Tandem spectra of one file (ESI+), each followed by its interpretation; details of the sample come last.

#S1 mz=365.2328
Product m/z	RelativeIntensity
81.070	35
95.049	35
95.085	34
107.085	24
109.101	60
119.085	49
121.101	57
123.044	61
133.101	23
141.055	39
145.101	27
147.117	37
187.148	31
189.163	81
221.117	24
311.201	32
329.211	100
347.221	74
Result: The ion is C21H33O5+. Elutes at 1.2 min.
Assigned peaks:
81.070 C6H9+
95.049 C6H7O+
95.085 C7H11+
107.085 C8H11+
109.101 C8H13+
119.085 C9H11+
121.101 C9H13+
123.044 C7H7O2+
133.101 C10H13+
141.055 C7H9O3+
145.101 C11H13+
147.117 C11H15+
187.148 C14H19+
189.163 C14H21+
221.117 C13H17O3+
311.201 C21H27O2+ loss of 3 H2O
329.211 C21H29O3+ loss of 2 H2O
347.221 C21H31O4+ loss of H2O

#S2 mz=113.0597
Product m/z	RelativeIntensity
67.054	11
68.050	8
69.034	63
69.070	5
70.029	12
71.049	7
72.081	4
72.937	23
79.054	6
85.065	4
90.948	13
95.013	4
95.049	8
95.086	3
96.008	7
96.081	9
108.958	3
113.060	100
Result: The ion is C6H9O2+. Elutes at 1.1 min.
Assigned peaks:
67.054 C5H7+ loss of CH2O2
69.034 C4H5O+ loss of C2H4O
69.070 C5H9+ loss of CO2
71.049 C4H7O+ loss of C2H2O
85.065 C5H9O+ loss of CO
95.049 C6H7O+ loss of H2O
113.060 C6H9O2+ precursor
Chance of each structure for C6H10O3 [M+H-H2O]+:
14% (Hydroxyethyl)methacrylate, C=C(C)C(=O)OCCO
86% none of these

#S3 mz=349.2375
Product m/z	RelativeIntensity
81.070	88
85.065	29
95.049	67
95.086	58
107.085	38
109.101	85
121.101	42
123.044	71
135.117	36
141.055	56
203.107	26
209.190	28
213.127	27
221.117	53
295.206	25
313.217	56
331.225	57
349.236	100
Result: The ion is C21H33O4+. Elutes at 0.9 min.
Assigned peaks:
81.070 C6H9+
85.065 C5H9O+
95.049 C6H7O+
95.086 C7H11+
107.085 C8H11+
109.101 C8H13+
121.101 C9H13+
123.044 C7H7O2+
135.117 C10H15+
141.055 C7H9O3+
203.107 C13H15O2+
209.190 C14H25O+
221.117 C13H17O3+
295.206 C21H27O+ loss of 3 H2O
313.217 C21H29O2+ loss of 2 H2O
349.236 C21H33O4+ precursor

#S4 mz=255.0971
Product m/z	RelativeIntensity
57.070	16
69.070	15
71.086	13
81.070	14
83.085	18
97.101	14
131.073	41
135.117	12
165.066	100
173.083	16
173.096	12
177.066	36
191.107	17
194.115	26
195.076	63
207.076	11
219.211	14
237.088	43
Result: The ion is C11H15N2O5+. Elutes at 1.4 min.
Assigned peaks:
57.070 C4H9+
69.070 C5H9+
71.086 C5H11+
81.070 C6H9+
83.085 C6H11+
97.101 C7H13+
131.073 C9H9N+•
135.117 C10H15+
165.066 C8H9N2O2+ loss of C3H6O3
177.066 C9H9N2O2+ loss of C2H6O3
195.076 C9H11N2O3+ loss of C2H4O2
207.076 C10H11N2O3+ loss of CH4O2

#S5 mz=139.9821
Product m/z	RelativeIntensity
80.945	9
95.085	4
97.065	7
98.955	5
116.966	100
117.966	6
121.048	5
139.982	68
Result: No annotation. Elutes at 1.5 min.

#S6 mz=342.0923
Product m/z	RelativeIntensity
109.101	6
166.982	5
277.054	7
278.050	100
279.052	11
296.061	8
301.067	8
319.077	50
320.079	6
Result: Unknown. Elutes at 1.3 min.

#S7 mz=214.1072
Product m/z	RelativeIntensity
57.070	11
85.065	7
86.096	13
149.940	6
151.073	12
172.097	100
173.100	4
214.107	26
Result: The ion is C10H16NO4+. Elutes at 1.0 min.
Assigned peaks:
57.070 C4H9+
85.065 C5H9O+
86.096 C5H12N+
172.097 C8H14NO3+ loss of C2H2O
214.107 C10H16NO4+ precursor

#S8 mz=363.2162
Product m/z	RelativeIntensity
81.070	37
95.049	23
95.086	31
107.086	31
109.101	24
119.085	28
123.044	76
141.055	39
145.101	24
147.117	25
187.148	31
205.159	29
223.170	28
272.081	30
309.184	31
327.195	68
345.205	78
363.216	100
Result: Likely formula C21H30O5 ([M+H]+, ion C21H31O5+). Likely class: Prenol lipids. Elutes at 0.9 min.
Assigned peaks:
81.070 C6H9+
95.049 C6H7O+
95.086 C7H11+
107.086 C8H11+
109.101 C8H13+
119.085 C9H11+
123.044 C7H7O2+
141.055 C7H9O3+
145.101 C11H13+
147.117 C11H15+
187.148 C14H19+
205.159 C14H21O+
223.170 C14H23O2+
309.184 C21H25O2+ loss of 3 H2O
327.195 C21H27O3+ loss of 2 H2O
345.205 C21H29O4+ loss of H2O
363.216 C21H31O5+ precursor
Chance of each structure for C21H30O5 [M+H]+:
8% Tricycloalternarene K, CC(CCCC(C)C1=CCC2(C)OC3=C(CC12)C(=O)CCC3O)C(=O)O
4% CC(CCCC(C)C1=CCC2(C)OC3=C(CC12)C(=O)C(O)CC3)C(=O)O
3% CC(C=O)=CCCC(C)C1=CCC(C)(O)C1CC1=C(O)CCC(O)C1=O
85% none of these

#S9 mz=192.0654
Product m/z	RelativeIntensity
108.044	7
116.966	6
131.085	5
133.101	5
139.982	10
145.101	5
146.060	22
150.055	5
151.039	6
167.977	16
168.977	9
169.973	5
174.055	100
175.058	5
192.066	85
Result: The ion is C10H10NO3+. Elutes at 1.5 min.
Assigned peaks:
108.044 C6H6NO+ loss of C4H4O2
146.060 C9H8NO+ loss of CH2O2
150.055 C8H8NO2+ loss of C2H2O
151.039 C8H7O3+ loss of C2H3N
174.055 C10H8NO2+ loss of H2O
192.066 C10H10NO3+ precursor

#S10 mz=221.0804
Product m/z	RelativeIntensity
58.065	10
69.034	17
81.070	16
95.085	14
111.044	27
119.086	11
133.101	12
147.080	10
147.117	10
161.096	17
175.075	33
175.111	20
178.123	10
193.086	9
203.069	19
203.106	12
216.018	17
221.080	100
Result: The ion is C12H13O4+. Elutes at 1.0 min.
Assigned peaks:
69.034 C4H5O+
81.070 C6H9+
111.044 C6H7O2+
119.086 C9H11+
133.101 C10H13+ loss of C2O4
147.080 C10H11O+ loss of C2H2O3
175.075 C11H11O2+ loss of CH2O2
193.086 C11H13O3+ loss of CO
203.069 C12H11O3+ loss of H2O
221.080 C12H13O4+ precursor

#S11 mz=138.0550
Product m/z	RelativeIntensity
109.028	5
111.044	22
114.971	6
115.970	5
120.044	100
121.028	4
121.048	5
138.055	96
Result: The ion is C7H8NO2+. Elutes at 1.0 min.
Assigned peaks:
109.028 C6H5O2+ loss of CH3N
111.044 C6H7O2+ loss of HCN
120.044 C7H6NO+ loss of H2O
121.028 C7H5O2+ loss of NH3
138.055 C7H8NO2+ precursor

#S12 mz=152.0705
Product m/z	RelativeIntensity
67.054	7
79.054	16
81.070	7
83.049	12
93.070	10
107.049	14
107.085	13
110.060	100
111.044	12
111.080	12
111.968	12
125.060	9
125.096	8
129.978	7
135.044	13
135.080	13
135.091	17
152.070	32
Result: The ion is C8H10NO2+. Elutes at 1.0 min.
Assigned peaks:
67.054 C5H7+ loss of C3H3NO2
79.054 C6H7+ loss of C2H3NO2
81.070 C6H9+ loss of C2HNO2
83.049 C5H7O+ loss of C3H3NO
93.070 C7H9+ loss of CHNO2
107.049 C7H7O+ loss of CH3NO
110.060 C6H8NO+ loss of C2H2O
111.044 C6H7O2+ loss of C2H3N
125.060 C7H9O2+ loss of HCN
135.044 C8H7O2+ loss of NH3
152.070 C8H10NO2+ precursor

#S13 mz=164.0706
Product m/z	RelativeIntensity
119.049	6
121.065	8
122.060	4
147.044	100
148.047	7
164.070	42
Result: The ion is C9H10NO2+. Elutes at 1.3 min.
Assigned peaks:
119.049 C8H7O+ loss of CH3NO
121.065 C8H9O+ loss of HNCO
122.060 C7H8NO+ loss of C2H2O
147.044 C9H7O2+ loss of NH3
164.070 C9H10NO2+ precursor

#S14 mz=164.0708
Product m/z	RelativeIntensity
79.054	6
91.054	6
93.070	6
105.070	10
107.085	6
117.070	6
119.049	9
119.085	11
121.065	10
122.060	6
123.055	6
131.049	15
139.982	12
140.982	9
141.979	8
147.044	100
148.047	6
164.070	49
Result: The ion is C9H10NO2+. Elutes at 1.0 min.
Assigned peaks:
79.054 C6H7+ loss of C3H3NO2
91.054 C7H7+ loss of C2H3NO2
93.070 C7H9+ loss of C2HNO2
105.070 C8H9+ loss of CHNO2
119.049 C8H7O+ loss of CH3NO
121.065 C8H9O+ loss of HNCO
122.060 C7H8NO+ loss of C2H2O
147.044 C9H7O2+ loss of NH3
164.070 C9H10NO2+ precursor

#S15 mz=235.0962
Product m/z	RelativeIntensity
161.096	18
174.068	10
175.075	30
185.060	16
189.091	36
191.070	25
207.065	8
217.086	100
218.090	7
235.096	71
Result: Likely formula C13H14O4 ([M+H]+, ion C13H15O4+). Elutes at 1.1 min.
Assigned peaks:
161.096 C11H13O+ loss of C2H2O3
174.068 C11H10O2+•
175.075 C11H11O2+ loss of C2H4O2
185.060 C12H9O2+ loss of CH6O2
189.091 C12H13O2+ loss of CH2O2
191.070 C11H11O3+ loss of C2H4O
207.065 C11H11O4+ loss of C2H4
217.086 C13H13O3+ loss of H2O
235.096 C13H15O4+ precursor

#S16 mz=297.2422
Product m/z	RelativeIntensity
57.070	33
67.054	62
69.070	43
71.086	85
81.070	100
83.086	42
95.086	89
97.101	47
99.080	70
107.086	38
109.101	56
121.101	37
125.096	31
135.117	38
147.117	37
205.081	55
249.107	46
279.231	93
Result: The ion is C18H33O3+. Elutes at 1.2 min.
Assigned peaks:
57.070 C4H9+
67.054 C5H7+
69.070 C5H9+
71.086 C5H11+
81.070 C6H9+
83.086 C6H11+
95.086 C7H11+
97.101 C7H13+
99.080 C6H11O+
107.086 C8H11+
109.101 C8H13+
121.101 C9H13+
125.096 C8H13O+
135.117 C10H15+
147.117 C11H15+
279.231 C18H31O2+ loss of H2O

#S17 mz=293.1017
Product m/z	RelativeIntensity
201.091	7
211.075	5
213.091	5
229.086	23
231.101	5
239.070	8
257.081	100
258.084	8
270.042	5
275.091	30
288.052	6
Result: Neutral formula C15H16O6 ([M+H]+); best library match Altenuene, SMILES COc1cc(O)c2c(c1)C1=CC(O)C(O)CC1(C)OC2=O. Elutes at 1.5 min.
Assigned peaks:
201.091 C13H13O2+ loss of C2H4O4
211.075 C14H11O2+ loss of CH6O4
213.091 C14H13O2+ loss of CH4O4
229.086 C14H13O3+ loss of CH2O2 + H2O
231.101 C14H15O3+ loss of CH2O3
239.070 C15H11O3+ loss of 3 H2O
257.081 C15H13O4+ loss of 2 H2O
275.091 C15H15O5+ loss of H2O

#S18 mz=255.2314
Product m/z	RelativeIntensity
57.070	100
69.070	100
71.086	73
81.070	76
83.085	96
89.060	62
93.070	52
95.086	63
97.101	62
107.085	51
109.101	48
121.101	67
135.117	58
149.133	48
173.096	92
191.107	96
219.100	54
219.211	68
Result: The ion is C16H31O2+. Elutes at 0.9 min.
Assigned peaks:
57.070 C4H9+
69.070 C5H9+
71.086 C5H11+
81.070 C6H9+
83.085 C6H11+
93.070 C7H9+
95.086 C7H11+
97.101 C7H13+
107.085 C8H11+
109.101 C8H13+
121.101 C9H13+
135.117 C10H15+
219.211 C16H27+ loss of 2 H2O

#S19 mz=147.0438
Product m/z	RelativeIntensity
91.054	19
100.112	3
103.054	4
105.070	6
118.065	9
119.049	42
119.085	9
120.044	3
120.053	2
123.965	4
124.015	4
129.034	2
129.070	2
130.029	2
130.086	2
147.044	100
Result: The ion is C9H7O2+. Elutes at 1.2 min.
Assigned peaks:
91.054 C7H7+ loss of C2O2
103.054 C8H7+ loss of CO2
119.049 C8H7O+ loss of CO
129.034 C9H5O+ loss of H2O
147.044 C9H7O2+ precursor

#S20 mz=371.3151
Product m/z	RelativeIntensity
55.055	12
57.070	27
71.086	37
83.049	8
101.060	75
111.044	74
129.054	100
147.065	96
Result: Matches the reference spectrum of Di(2-ethylhexyl) adipate. Formula C22H42O4, ion [M+H]+, structure CCCCC(CC)COC(=O)CCCCC(=O)OCC(CC)CCCC. Belongs to Lipids and lipid-like molecules / Fatty Acyls. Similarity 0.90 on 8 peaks. Elutes at 1.4 min.
Assigned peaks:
55.055 C4H7+
57.070 C4H9+ (*CCCC)
71.086 C5H11+
83.049 C5H7O+
101.060 C5H9O2+
111.044 C6H7O2+
129.054 C6H9O3+
147.065 C6H11O4+

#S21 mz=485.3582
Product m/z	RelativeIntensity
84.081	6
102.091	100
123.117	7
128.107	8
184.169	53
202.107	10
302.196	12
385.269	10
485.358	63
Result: Likely formula C26H48N2O6 ([M+H]+, ion C26H49N2O6+). Likely class: Piperidines. Elutes at 1.0 min.
Assigned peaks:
84.081 C5H10N+
102.091 C5H12NO+
123.117 C9H15+
128.107 C7H14NO+
184.169 C11H22NO+
202.107 C9H16NO4+
302.196 C15H28NO5+
385.269 C20H37N2O5+
485.358 C26H49N2O6+ precursor
Chance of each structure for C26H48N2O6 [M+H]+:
49% CC1(C)CC(OC(=O)CCC(=O)OC2CC(C)(C)N(CCO)C(C)(C)C2)CC(C)(C)N1CCO
5% CCON1C(C)(C)CC(OC(=O)CCC(=O)OC2CC(C)(C)N(OCC)C(C)(C)C2)CC1(C)C
46% none of these

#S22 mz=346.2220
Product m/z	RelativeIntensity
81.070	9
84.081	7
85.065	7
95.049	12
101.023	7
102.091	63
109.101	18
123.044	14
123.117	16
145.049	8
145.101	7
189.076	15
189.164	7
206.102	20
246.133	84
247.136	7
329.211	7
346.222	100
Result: Likely formula C17H31NO6 ([M+H]+, ion C17H32NO6+). Elutes at 0.7 min.
Assigned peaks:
81.070 C6H9+
84.081 C5H10N+
85.065 C5H9O+
95.049 C6H7O+
101.023 C4H5O3+
102.091 C5H12NO+
109.101 C8H13+
123.044 C7H7O2+
123.117 C9H15+
145.049 C6H9O4+
145.101 C11H13+
189.076 C8H13O5+
189.164 C14H21+
206.102 C8H16NO5+
246.133 C11H20NO5+
346.222 C17H32NO6+ precursor
Chance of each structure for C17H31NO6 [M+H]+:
16% CC1(C)CC(O)CC(C)(C)N1CCOC(=O)CCC(=O)OCCO (in silico)
3% COC(=O)CC(OCCN1C(C)(C)CC(O)CC1(C)C)C(=O)OC
81% none of these

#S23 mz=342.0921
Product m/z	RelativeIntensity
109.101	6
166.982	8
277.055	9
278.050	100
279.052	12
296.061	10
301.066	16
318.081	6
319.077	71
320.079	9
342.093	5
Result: No annotation. Elutes at 0.9 min.

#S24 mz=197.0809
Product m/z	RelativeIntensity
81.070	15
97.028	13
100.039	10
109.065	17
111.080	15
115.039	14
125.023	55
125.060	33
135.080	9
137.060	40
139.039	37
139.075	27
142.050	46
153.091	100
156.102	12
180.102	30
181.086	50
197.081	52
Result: The ion is C10H13O4+. Elutes at 1.2 min.
Assigned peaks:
81.070 C6H9+
97.028 C5H5O2+
109.065 C7H9O+ loss of C3H4O3
111.080 C7H11O+ loss of C3H2O3
115.039 C5H7O3+ loss of C5H6O
125.023 C6H5O3+ loss of C4H8O
125.060 C7H9O2+ loss of C3H4O2
135.080 C9H11O+ loss of CH2O3
137.060 C8H9O2+ loss of C2H4O2
139.039 C7H7O3+ loss of C3H6O
139.075 C8H11O2+ loss of C2H2O2
153.091 C9H13O2+ loss of CO2
197.081 C10H13O4+ precursor

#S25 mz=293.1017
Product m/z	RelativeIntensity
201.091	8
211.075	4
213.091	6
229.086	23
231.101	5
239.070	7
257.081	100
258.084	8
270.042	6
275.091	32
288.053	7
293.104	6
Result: Level 2: Altenuene | C15H16O6 | [M+H]+ | COc1cc(O)c2c(c1)C1=CC(O)C(O)CC1(C)OC2=O. Compound class: Organoheterocyclic compounds / Benzopyrans. Elutes at 1.0 min.
Assigned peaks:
201.091 C13H13O2+ loss of C2H4O4
211.075 C14H11O2+ loss of CH6O4
213.091 C14H13O2+ loss of CH4O4
229.086 C14H13O3+ loss of CH2O2 + H2O
231.101 C14H15O3+ loss of CH2O3
239.070 C15H11O3+ loss of 3 H2O
257.081 C15H13O4+ loss of 2 H2O
275.091 C15H15O5+ loss of H2O
293.104 C15H17O6+ precursor

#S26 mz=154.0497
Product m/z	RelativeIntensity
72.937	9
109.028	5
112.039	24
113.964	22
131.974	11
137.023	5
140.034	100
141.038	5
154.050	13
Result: Likely formula C7H7NO3 ([M+H]+, ion C7H8NO3+). Elutes at 1.4 min.
Assigned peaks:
109.028 C6H5O2+ loss of CH3NO
112.039 C5H6NO2+ loss of C2H2O
137.023 C7H5O3+ loss of NH3
140.034 C6H6NO3+ loss of CH2
154.050 C7H8NO3+ precursor

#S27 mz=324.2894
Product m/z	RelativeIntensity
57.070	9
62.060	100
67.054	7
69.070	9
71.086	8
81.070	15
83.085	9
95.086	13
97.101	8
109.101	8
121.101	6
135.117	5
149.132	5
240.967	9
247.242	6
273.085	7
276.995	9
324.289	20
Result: Level 3: NAE 18:2 | C20H37NO2 | [M+H]+. The chain is known only by its carbons and double bonds. Elutes at 1.2 min.
Assigned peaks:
57.070 C4H9+
62.060 C2H8NO+
67.054 C5H7+
69.070 C5H9+
71.086 C5H11+
81.070 C6H9+
83.085 C6H11+
95.086 C7H11+
97.101 C7H13+
109.101 C8H13+
121.101 C9H13+
135.117 C10H15+
149.132 C11H17+
247.242 C18H31+ loss of C2H7NO2
324.289 C20H38NO2+ precursor

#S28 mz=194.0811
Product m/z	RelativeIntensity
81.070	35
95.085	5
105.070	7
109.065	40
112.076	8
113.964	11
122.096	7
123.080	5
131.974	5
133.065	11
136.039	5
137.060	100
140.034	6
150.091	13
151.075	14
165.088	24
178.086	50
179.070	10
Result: The ion is C10H12NO3+. Elutes at 1.6 min.
Assigned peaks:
81.070 C6H9+
95.085 C7H11+ loss of C3HNO3
105.070 C8H9+ loss of C2H3NO3
109.065 C7H9O+ loss of C3H3NO2
112.076 C6H10NO+ loss of C4H2O2
122.096 C8H12N+ loss of C2O3
123.080 C8H11O+ loss of C2HNO2
133.065 C9H9O+ loss of CH3NO2
136.039 C7H6NO2+ loss of C3H6O
137.060 C8H9O2+ loss of C2H3NO
140.034 C6H6NO3+ loss of C4H6
150.091 C9H12NO+ loss of CO2
151.075 C9H11O2+ loss of HNCO

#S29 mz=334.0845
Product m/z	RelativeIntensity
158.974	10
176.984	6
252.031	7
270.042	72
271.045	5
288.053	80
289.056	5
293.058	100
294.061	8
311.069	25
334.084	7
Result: No confident match or formula. Elutes at 1.6 min.

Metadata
Acquired on: Q Exactive
Study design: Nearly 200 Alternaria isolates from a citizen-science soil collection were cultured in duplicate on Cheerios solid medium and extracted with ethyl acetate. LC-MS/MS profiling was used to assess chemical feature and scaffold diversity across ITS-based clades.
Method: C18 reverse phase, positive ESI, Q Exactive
Run type: blank
Title: Chemical and Genetic Fungal Diversity
MassIVE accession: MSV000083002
